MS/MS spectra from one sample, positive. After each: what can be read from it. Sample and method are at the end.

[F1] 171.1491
- s >30%: 72.045 [C3H6NO+], 89.071 [C3H9N2O+], 171.149 [C9H19N2O+ (precursor)]
- m 5-30%: 83.086 [C6H11+], 111.092 [C6H11N2+]
- w <5%: 55.055 [C4H7+], 70.066 [C4H8N+], 148.977
ID: Ion C9H19N2O+, likely [M+H]+ of C9H18N2O; structure open. Elutes at 453 s.
Possible structures for C9H18N2O [M+H]+ (probability): 3-Cyclohexyl-1,1-dimethylurea, CN(C)C(=O)NC1CCCCC1: 0.28; not listed: 0.72

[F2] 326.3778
- s >30%: 326.377 [C22H48N+ (precursor)]
- m 5-30%: 57.071 [C4H9+], 71.086 [C5H11+], 85.102 [C6H13+], 92.022, 98.984
- w <5%: 69.071 [C5H9+], 89.060, 282.315, 284.295
ID: The ion is C22H48N+. Likely class: Organonitrogen compounds. Elutes at 454 s.

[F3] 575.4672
- s >30%: 67.055 [C5H7+], 69.071 [C5H9+], 81.071 [C6H9+], 95.086 [C7H11+], 97.102 [C7H13+], 107.086 [C8H11+], 119.086 [C9H11+], 403.357, 461.362 [C29H49O4+], 557.457 [C36H61O4+]
ID: The ion is C36H63O5+. Elutes at 457 s.

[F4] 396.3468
- s >30%: 70.066 [C4H8N+], 116.071 [C5H10NO2+], 396.347 [C24H46NO3+ (precursor)]
ID: The ion is C24H46NO3+. Elutes at 455 s.

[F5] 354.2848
- s >30%: 103.076 [C5H11O2+]
- m 5-30%: 59.050 [C3H7O+], 87.045 [C4H7O2+], 175.133 [C9H19O3+]
- w <5%: 57.071, 101.096, 119.071, 354.283 [C17H40NO6+ (precursor)]
ID: Ion C17H40NO6+, likely [M+NH4]+ of C17H36O6; structure open. Elutes at 451 s.
Possible structures for C17H36O6 [M+NH4]+ (probability): CCCCOCCOCCOCOCCOCCOCCCC: 0.42; not listed: 0.58

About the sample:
Sample origin: Homo sapiens
Instrument: Q-Exactive MS
Study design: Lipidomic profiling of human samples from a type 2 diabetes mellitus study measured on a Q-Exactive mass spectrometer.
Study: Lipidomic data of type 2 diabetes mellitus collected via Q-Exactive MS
Keywords: metabolomics
Repository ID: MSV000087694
